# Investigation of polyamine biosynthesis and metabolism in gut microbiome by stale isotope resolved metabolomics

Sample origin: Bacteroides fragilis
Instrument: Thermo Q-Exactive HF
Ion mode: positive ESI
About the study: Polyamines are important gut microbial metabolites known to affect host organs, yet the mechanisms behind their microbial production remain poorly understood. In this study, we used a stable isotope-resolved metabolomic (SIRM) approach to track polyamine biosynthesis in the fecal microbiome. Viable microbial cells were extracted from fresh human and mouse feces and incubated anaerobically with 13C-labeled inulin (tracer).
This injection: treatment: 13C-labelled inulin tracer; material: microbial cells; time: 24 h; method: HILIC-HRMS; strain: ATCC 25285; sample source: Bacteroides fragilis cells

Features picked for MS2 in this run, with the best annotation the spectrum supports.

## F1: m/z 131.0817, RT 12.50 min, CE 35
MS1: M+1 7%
Strong (over 25%): m/z 131.082 [C5H11N2O2+ (precursor)]
Weak (up to 25%): m/z 60.045 [C2H6NO+], 70.066 [C4H8N+], 71.061 [C3H7N2+], 74.097, 83.061 [C4H7N2+], 84.045 [C4H6NO+], 86.097, 88.113, 101.072 [C4H9N2O+]
-> The ion is C5H11N2O2+.

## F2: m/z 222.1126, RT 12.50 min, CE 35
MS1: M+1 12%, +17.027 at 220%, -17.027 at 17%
Strong (over 25%): m/z 58.066 [C3H8N+], 119.050 [C8H7O+], 163.039 [C9H7O3+], 178.123 [C11H16NO+], 222.113 [C12H16NO3+ (precursor)]
Weak (up to 25%): m/z 87.045 [C4H7O2+], 91.055 [C7H7+], 134.027, 135.044 [C8H7O2+], 149.023 [C8H5O3+]
-> The ion is C12H16NO3+.
Ranked candidates for C12H16NO3 [M]+: C[N+](C)(C)CC(=O)c1ccc(C(=O)O)cc1 (in silico) (9%) | C[N+](C)(C)C(C(=O)O)C(=O)c1ccccc1 (in silico) (7%) | other (84%)

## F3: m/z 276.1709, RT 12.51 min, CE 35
Strong (over 25%): m/z 84.082 [C5H10N+], 175.087 [C10H11N2O+], 234.186, 259.144 [C15H19N2O2+], 276.171 [C15H22N3O2+ (precursor)]
Weak (up to 25%): m/z 91.055 [C7H7+], 120.081 [C8H10N+], 161.097 [C11H13O+], 231.150 [C14H19N2O+], 233.191
-> The ion is C15H22N3O2+. Class: Carboxylic acids and derivatives.

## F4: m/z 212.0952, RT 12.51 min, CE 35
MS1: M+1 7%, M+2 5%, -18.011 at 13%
Strong (over 25%): m/z 212.095 [C7H18NO4S+ (precursor)]
Weak (up to 25%): m/z 53.024, 72.082 [C4H10N+], 90.092 [C4H12NO+], 123.011 [C3H7O3S+], 168.069 [C5H14NO3S+]
-> The ion is C7H18NO4S+. Class: Organic sulfonic acids and derivatives.

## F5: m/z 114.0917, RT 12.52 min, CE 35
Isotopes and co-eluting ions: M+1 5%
Strong (over 25%): m/z 114.092 [C6H12NO+ (precursor)]
Weak (up to 25%): m/z 59.034, 68.050 [C4H6N+], 69.071 [C5H9+], 70.066 [C4H8N+], 72.081 [C4H10N+], 79.055 [C6H7+], 86.097 [C5H12N+], 96.081 [C6H10N+], 97.065 [C6H9O+]
-> The ion is C6H12NO+.

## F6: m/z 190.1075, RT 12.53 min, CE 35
Strong (over 25%): m/z 98.061 [C5H8NO+], 116.071 [C5H10NO2+], 190.108 [C8H16NO4+ (precursor)]
-> The ion is C8H16NO4+. Class: Carboxylic acids and derivatives.

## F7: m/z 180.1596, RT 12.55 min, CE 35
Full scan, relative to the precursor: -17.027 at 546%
Strong (over 25%): m/z 55.055 [C4H7+], 61.898, 63.017, 89.060 [C4H9O2+], 107.071 [C4H11O3+], 112.076, 149.024, 162.077, 163.039, 163.133 [C8H19O3+]
-> The ion is C8H22NO3+.

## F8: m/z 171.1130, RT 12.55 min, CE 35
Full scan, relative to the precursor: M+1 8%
Strong (over 25%): m/z 125.108 [C7H13N2+], 171.113 [C8H15N2O2+ (precursor)]
Weak (up to 25%): m/z 72.045 [C3H6NO+], 83.086 [C6H11+], 89.072 [C3H9N2O+], 126.111, 154.086 [C8H12NO2+]
-> The ion is C8H15N2O2+.

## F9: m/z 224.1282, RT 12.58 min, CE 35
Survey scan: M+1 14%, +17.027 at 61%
Strong (over 25%): m/z 93.070 [C7H9+], 165.055 [C9H9O3+], 224.128 [C12H18NO3+ (precursor)]
Weak (up to 25%): m/z 58.066 [C3H8N+], 60.082 [C3H10N+], 79.055 [C6H7+], 119.050 [C8H7O+], 121.065 [C8H9O+], 149.023, 207.113
-> The ion is C12H18NO3+.
Ranked candidates for C12H18NO3 [M]+: tyrosine betaine, C[N+](C)(C)C(Cc1ccc(O)cc1)C(=O)O (10%) | C[N+](C)(C)CC(OC(=O)O)c1ccccc1 (in silico) (5%) | other (85%)

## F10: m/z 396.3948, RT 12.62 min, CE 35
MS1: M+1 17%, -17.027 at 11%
Strong (over 25%): m/z 59.061 [C2H7N2+]
Weak (up to 25%): m/z 52.902, 56.965, 64.002, 69.095, 79.066, 123.036, 211.948, 211.961, 394.782
-> The ion is C24H50N3O+. Another ion of the same compound would help confirm this.

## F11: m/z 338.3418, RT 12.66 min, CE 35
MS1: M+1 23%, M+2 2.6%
Strong (over 25%): m/z 57.071 [C4H9+], 69.071 [C5H9+], 81.071 [C6H9+], 83.086 [C6H11+], 95.086 [C7H11+], 97.102 [C7H13+], 121.102 [C9H13+], 135.117 [C10H15+], 303.305 [C22H39+], 338.342 [C22H44NO+ (precursor)]
-> The ion is C22H44NO+. Class: Fatty Acyls.

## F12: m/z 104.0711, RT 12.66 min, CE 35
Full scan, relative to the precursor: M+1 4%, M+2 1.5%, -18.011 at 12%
Strong (over 25%): m/z 86.061 [C4H8NO+], 87.045 [C4H7O2+], 104.071 [C4H10NO2+ (precursor)]
Weak (up to 25%): m/z 52.951, 55.059, 56.961, 57.034 [C3H5O+], 58.066 [C3H8N+], 69.034 [C4H5O+], 75.101
-> C4H10NO2+; most likely C4H9NO2 as [M+H]+. No structure assigned.
Ranked candidates for C4H9NO2 [M+H]+: gamma-Aminobutyric acid, NCCCC(=O)O (40%) | other (60%)

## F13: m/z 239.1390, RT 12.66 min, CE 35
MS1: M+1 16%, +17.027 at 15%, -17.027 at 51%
Strong (over 25%): m/z 193.134 [C11H17N2O+], 239.139 [C12H19N2O3+ (precursor)]
Weak (up to 25%): m/z 56.050 [C3H6N+], 148.112 [C10H14N+], 164.107 [C10H14NO+], 165.139 [C10H17N2+], 166.123 [C10H16NO+], 176.107 [C11H14NO+], 212.129 [C11H18NO3+], 221.129 [C12H17N2O2+]
-> The ion is C12H19N2O3+. Class: Carboxylic acids and derivatives.

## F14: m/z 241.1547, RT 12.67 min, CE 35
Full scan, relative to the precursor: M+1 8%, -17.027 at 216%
Strong (over 25%): m/z 171.113 [C8H15N2O2+], 241.155 [C12H21N2O3+ (precursor)]
Weak (up to 25%): m/z 83.086 [C6H11+], 95.086 [C7H11+], 125.108 [C7H13N2+], 126.092 [C7H12NO+], 149.071, 151.123 [C9H15N2+], 167.081 [C8H11N2O2+], 185.092 [C8H13N2O3+]
-> The ion is C12H21N2O3+.

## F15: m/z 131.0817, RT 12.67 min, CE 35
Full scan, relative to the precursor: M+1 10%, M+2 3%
Strong (over 25%): m/z 60.045 [C2H6NO+], 131.082 [C5H11N2O2+ (precursor)]
Weak (up to 25%): m/z 56.050 [C3H6N+], 71.061 [C3H7N2+], 74.097, 83.061 [C4H7N2+], 84.045 [C4H6NO+], 86.097, 88.113, 101.071 [C4H9N2O+]
-> The ion is C5H11N2O2+.

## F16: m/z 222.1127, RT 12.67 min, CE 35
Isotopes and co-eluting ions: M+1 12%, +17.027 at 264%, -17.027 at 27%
Strong (over 25%): m/z 119.050 [C8H7O+], 178.123 [C11H16NO+], 222.113 [C12H16NO3+ (precursor)]
Weak (up to 25%): m/z 58.066 [C3H8N+], 87.045 [C4H7O2+], 91.055 [C7H7+], 134.027, 135.044 [C8H7O2+], 149.024 [C8H5O3+], 163.039 [C9H7O3+]
-> The ion is C12H16NO3+.
Ranked candidates for C12H16NO3 [M]+: C[N+](C)(C)CC(=O)c1ccc(C(=O)O)cc1 (in silico) (9%) | C[N+](C)(C)C(C(=O)O)C(=O)c1ccccc1 (in silico) (7%) | other (84%)

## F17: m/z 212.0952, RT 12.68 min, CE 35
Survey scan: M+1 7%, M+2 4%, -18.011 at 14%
Strong (over 25%): m/z 212.095 [C7H18NO4S+ (precursor)]
Weak (up to 25%): m/z 72.082 [C4H10N+], 90.092 [C4H12NO+], 123.011 [C3H7O3S+], 168.069 [C5H14NO3S+]
-> The ion is C7H18NO4S+. Class: Organic sulfonic acids and derivatives.
Ranked candidates for C7H17NO4S [M+H]+: C[N+](C)(CCO)CCCS(=O)(=O)[O-] (30%) | other (70%)

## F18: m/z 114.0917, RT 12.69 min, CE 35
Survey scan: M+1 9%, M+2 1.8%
Strong (over 25%): m/z 114.092 [C6H12NO+ (precursor)]
Weak (up to 25%): m/z 68.050 [C4H6N+], 69.071 [C5H9+], 70.066 [C4H8N+], 72.082 [C4H10N+], 79.055 [C6H7+], 86.097 [C5H12N+], 95.021, 96.081 [C6H10N+], 97.065 [C6H9O+]
-> The ion is C6H12NO+.

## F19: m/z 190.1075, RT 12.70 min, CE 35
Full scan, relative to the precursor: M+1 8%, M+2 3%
Strong (over 25%): m/z 98.061 [C5H8NO+], 116.071 [C5H10NO2+], 190.108 [C8H16NO4+ (precursor)]
Weak (up to 25%): m/z 70.066 [C4H8N+], 154.086
-> The ion is C8H16NO4+. Class: Carboxylic acids and derivatives.

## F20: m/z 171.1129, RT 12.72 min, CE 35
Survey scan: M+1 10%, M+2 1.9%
Strong (over 25%): m/z 125.108 [C7H13N2+], 171.113 [C8H15N2O2+ (precursor)]
Weak (up to 25%): m/z 72.045 [C3H6NO+], 83.086 [C6H11+], 89.072 [C3H9N2O+], 154.086 [C8H12NO2+]
-> The ion is C8H15N2O2+.

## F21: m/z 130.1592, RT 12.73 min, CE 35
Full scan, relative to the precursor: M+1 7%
Strong (over 25%): m/z 88.113 [C5H14N+], 130.159 [C8H20N+ (precursor)]
Weak (up to 25%): m/z 56.948, 60.045, 70.066, 71.061, 74.097 [C4H12N+], 84.045, 88.076, 101.071
-> The ion is C8H20N+.

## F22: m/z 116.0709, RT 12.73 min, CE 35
Strong (over 25%): m/z 70.066 [C4H8N+], 116.071 [C5H10NO2+ (precursor)]
Weak (up to 25%): m/z 51.033, 52.905, 74.032, 83.089, 98.061 [C5H8NO+]
-> C5H10NO2+; most likely C5H9NO2 as [M+H]+. No structure assigned.
Ranked candidates for C5H9NO2 [M+H]+: Proline, O=C(O)C1CCCN1 (11%) | 2-hydroxy-3-methylbut-3-enamide, C=C(C)C(O)C(N)=O (4%) | other (85%)

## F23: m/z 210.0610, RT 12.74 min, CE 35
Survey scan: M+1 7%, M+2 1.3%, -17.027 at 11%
Strong (over 25%): m/z 125.071, 129.018 [C5H5O4+], 139.003, 147.029 [C5H7O5+], 157.013 [C6H5O5+]
Weak (up to 25%): m/z 70.066, 84.081, 130.022, 154.074, 175.024 [C6H7O6+]
-> Best structure, with high confidence: Citric acid, O=C(O)CC(O)(CC(=O)O)C(=O)O (C6H8O7, [M+NH4]+). Class: Carboxylic acids and derivatives.
Ranked candidates for C6H8O7 [M+NH4]+: Citric acid, O=C(O)CC(O)(CC(=O)O)C(=O)O (90%) | other (10%)

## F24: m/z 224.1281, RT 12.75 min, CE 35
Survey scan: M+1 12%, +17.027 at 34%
Strong (over 25%): m/z 93.070 [C7H9+], 165.055 [C9H9O3+], 224.128 [C12H18NO3+ (precursor)]
Weak (up to 25%): m/z 58.066 [C3H8N+], 60.082 [C3H10N+], 79.055 [C6H7+], 91.055 [C7H7+], 119.049 [C8H7O+], 121.065 [C8H9O+], 149.023
-> The ion is C12H18NO3+.
Ranked candidates for C12H18NO3 [M]+: tyrosine betaine, C[N+](C)(C)C(Cc1ccc(O)cc1)C(=O)O (10%) | C[N+](C)(C)CC(OC(=O)O)c1ccccc1 (in silico) (5%) | other (85%)

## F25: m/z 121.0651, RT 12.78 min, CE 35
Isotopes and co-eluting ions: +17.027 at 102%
Strong (over 25%): m/z 91.055 [C7H7+], 93.070 [C7H9+], 103.055 [C8H7+], 121.065 [C8H9O+ (precursor)]
Weak (up to 25%): m/z 50.999, 52.956, 56.993, 95.050 [C6H7O+], 111.110
-> The ion is C8H9O+.

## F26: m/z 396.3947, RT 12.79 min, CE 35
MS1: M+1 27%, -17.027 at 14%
Strong (over 25%): m/z 59.061 [C2H7N2+]
Weak (up to 25%): m/z 189.951, 203.910, 228.154, 238.910, 304.863, 304.883, 305.954, 391.754
-> The ion is C24H50N3O+. Another ion of the same compound would help confirm this.

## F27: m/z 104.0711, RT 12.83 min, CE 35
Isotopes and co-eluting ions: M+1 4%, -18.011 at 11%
Strong (over 25%): m/z 86.061 [C4H8NO+], 87.045 [C4H7O2+], 104.071 [C4H10NO2+ (precursor)]
Weak (up to 25%): m/z 57.034 [C3H5O+], 58.066 [C3H8N+], 61.936, 61.961, 69.034 [C4H5O+], 74.097, 75.100
-> C4H10NO2+; most likely C4H9NO2 as [M+H]+. No structure assigned.
Ranked candidates for C4H9NO2 [M+H]+: gamma-Aminobutyric acid, NCCCC(=O)O (40%) | other (60%)

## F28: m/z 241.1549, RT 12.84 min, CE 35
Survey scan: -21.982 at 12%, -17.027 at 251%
Strong (over 25%): m/z 125.108 [C7H13N2+], 171.113 [C8H15N2O2+], 241.155 [C12H21N2O3+ (precursor)]
Weak (up to 25%): m/z 69.071 [C5H9+], 84.081 [C5H10N+], 126.091 [C7H12NO+], 151.123 [C9H15N2+], 155.082 [C7H11N2O2+], 183.113 [C9H15N2O2+], 194.137
-> The ion is C12H21N2O3+.

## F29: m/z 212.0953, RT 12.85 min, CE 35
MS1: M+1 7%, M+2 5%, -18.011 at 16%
Strong (over 25%): m/z 212.095 [C7H18NO4S+ (precursor)]
Weak (up to 25%): m/z 53.024, 72.082 [C4H10N+], 90.092 [C4H12NO+], 123.011 [C3H7O3S+], 168.069 [C5H14NO3S+]
-> The ion is C7H18NO4S+. Class: Organic sulfonic acids and derivatives.

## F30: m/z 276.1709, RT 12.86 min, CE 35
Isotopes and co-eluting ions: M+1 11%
Strong (over 25%): m/z 175.087 [C10H11N2O+], 234.186, 259.144 [C15H19N2O2+], 276.171 [C15H22N3O2+ (precursor)]
Weak (up to 25%): m/z 84.081 [C5H10N+], 91.055 [C7H7+], 120.081 [C8H10N+], 186.128 [C13H16N+], 231.149 [C14H19N2O+], 260.148
-> The ion is C15H22N3O2+.

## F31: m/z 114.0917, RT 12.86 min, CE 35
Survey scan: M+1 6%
Strong (over 25%): m/z 114.092 [C6H12NO+ (precursor)]
Weak (up to 25%): m/z 69.071 [C5H9+], 70.066 [C4H8N+], 72.082 [C4H10N+], 78.924, 79.055 [C6H7+], 96.081 [C6H10N+], 97.065 [C6H9O+]
-> The ion is C6H12NO+.

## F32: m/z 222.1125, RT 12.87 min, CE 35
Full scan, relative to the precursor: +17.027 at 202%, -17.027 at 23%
Strong (over 25%): m/z 58.066 [C3H8N+], 119.049 [C8H7O+], 163.039 [C9H7O3+], 178.123 [C11H16NO+], 222.113 [C12H16NO3+ (precursor)]
Weak (up to 25%): m/z 76.946, 91.055 [C7H7+], 134.027, 135.044 [C8H7O2+], 149.024 [C8H5O3+]
-> The ion is C12H16NO3+.
Ranked candidates for C12H16NO3 [M]+: C[N+](C)(C)CC(=O)c1ccc(C(=O)O)cc1 (in silico) (9%) | C[N+](C)(C)C(C(=O)O)C(=O)c1ccccc1 (in silico) (7%) | other (84%)

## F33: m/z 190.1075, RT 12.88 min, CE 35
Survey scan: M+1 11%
Strong (over 25%): m/z 98.061 [C5H8NO+], 116.071 [C5H10NO2+], 190.108 [C8H16NO4+ (precursor)]
Weak (up to 25%): m/z 70.066, 72.082
-> The ion is C8H16NO4+. Class: Carboxylic acids and derivatives.

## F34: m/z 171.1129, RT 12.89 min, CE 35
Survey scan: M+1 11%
Strong (over 25%): m/z 125.108 [C7H13N2+], 171.113 [C8H15N2O2+ (precursor)]
Weak (up to 25%): m/z 72.045 [C3H6NO+], 83.086 [C6H11+], 89.072 [C3H9N2O+], 126.092 [C7H12NO+], 154.086 [C8H12NO2+]
-> The ion is C8H15N2O2+.

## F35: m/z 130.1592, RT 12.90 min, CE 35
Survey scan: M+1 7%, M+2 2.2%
Strong (over 25%): m/z 88.113 [C5H14N+], 130.159 [C8H20N+ (precursor)]
Weak (up to 25%): m/z 57.071 [C4H9+], 60.045, 74.097 [C4H12N+], 83.061, 84.045, 84.081, 88.076, 101.071
-> The ion is C8H20N+. Class: Organonitrogen compounds.

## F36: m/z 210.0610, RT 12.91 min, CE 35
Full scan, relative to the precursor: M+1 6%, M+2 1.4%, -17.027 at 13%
Strong (over 25%): m/z 129.019 [C5H5O4+], 147.029 [C5H7O5+], 157.013 [C6H5O5+]
Weak (up to 25%): m/z 70.066, 84.081, 111.008 [C5H3O3+], 125.071, 139.003, 164.071, 175.024 [C6H7O6+]
-> The ion is C6H12NO7+. Class: Carboxylic acids and derivatives.

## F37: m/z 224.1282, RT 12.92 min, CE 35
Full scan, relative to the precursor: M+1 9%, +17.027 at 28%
Strong (over 25%): m/z 93.070 [C7H9+], 165.055 [C9H9O3+], 224.128 [C12H18NO3+ (precursor)]
Weak (up to 25%): m/z 58.066 [C3H8N+], 60.082 [C3H10N+], 79.055 [C6H7+], 91.055 [C7H7+], 119.050 [C8H7O+], 121.065 [C8H9O+], 149.023
-> The ion is C12H18NO3+.
Ranked candidates for C12H18NO3 [M]+: tyrosine betaine, C[N+](C)(C)C(Cc1ccc(O)cc1)C(=O)O (10%) | C[N+](C)(C)CC(OC(=O)O)c1ccccc1 (in silico) (5%) | other (85%)

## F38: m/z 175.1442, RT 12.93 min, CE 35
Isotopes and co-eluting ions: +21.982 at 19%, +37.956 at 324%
Strong (over 25%): m/z 70.066 [C4H8N+], 84.081 [C5H10N+], 129.019, 130.087 [C6H12NO2+], 139.003, 159.077, 175.144 [C8H19N2O2+ (precursor)]
Weak (up to 25%): m/z 113.071 [C5H9N2O+], 114.055, 130.123 [C7H16NO+]
-> The ion is C8H19N2O2+. Class: Carboxylic acids and derivatives.
